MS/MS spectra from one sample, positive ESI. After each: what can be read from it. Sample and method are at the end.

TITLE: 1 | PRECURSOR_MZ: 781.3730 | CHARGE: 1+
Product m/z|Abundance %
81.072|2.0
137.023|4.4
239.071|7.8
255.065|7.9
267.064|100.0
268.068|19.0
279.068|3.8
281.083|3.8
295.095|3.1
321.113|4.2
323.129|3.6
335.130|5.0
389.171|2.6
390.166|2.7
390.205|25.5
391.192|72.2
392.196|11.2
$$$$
The ion is C50H53O8+. It comes off at 4.0 min.

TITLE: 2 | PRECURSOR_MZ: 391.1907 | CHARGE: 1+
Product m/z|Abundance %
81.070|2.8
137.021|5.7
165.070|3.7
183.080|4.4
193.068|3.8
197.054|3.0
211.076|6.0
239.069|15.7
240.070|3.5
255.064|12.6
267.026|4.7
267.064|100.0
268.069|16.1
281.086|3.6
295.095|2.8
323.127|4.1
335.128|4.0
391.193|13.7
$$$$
Likely formula C25H26O4 ([M+H]+, ion C25H27O4+). It comes off at 4.1 min.
Chance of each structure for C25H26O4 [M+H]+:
  CC(C)=CCCC(C)=CCc1cc(-c2coc3cc(O)ccc3c2=O)ccc1O: 27%
  CC(C)=CCCC(C)=CCc1c(O)ccc2c(=O)c(-c3ccc(O)cc3)coc12: 12%
  other: 61%

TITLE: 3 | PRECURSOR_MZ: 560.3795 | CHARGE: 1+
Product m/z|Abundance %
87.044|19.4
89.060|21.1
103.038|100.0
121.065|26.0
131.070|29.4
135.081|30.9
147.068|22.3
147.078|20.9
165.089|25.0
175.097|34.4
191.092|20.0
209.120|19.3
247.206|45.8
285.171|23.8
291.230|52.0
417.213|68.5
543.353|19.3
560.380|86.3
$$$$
The ion is C29H54NO9+. It comes off at 4.1 min.

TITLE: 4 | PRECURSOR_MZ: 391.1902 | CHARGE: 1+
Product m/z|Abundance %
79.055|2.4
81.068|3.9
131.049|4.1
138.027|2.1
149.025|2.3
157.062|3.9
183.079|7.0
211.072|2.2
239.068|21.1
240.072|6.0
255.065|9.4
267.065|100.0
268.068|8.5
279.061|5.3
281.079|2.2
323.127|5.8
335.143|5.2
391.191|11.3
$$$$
Likely formula C25H26O4 ([M+H]+, ion C25H27O4+). It comes off at 4.2 min.
Chance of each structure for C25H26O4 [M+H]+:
  CC(C)=CCCC(C)=CCc1cc(-c2coc3cc(O)ccc3c2=O)ccc1O: 27%
  CC(C)=CCCC(C)=CCc1c(O)ccc2c(=O)c(-c3ccc(O)cc3)coc12: 12%
  other: 61%

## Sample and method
Mass spectrometer: Maxis II HD Bruker q-TOF
Study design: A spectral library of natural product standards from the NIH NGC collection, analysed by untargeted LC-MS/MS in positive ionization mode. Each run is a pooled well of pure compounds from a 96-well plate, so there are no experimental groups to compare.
Material: (E)-1-(4-hydroxy-3-methoxyphenyl)dec-4-en-3-one
Run type: standard
Data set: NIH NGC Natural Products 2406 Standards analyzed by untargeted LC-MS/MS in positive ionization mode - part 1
Keywords: Natural Products, NIH, Standards, Spectral libraries, Pure compounds
Accession: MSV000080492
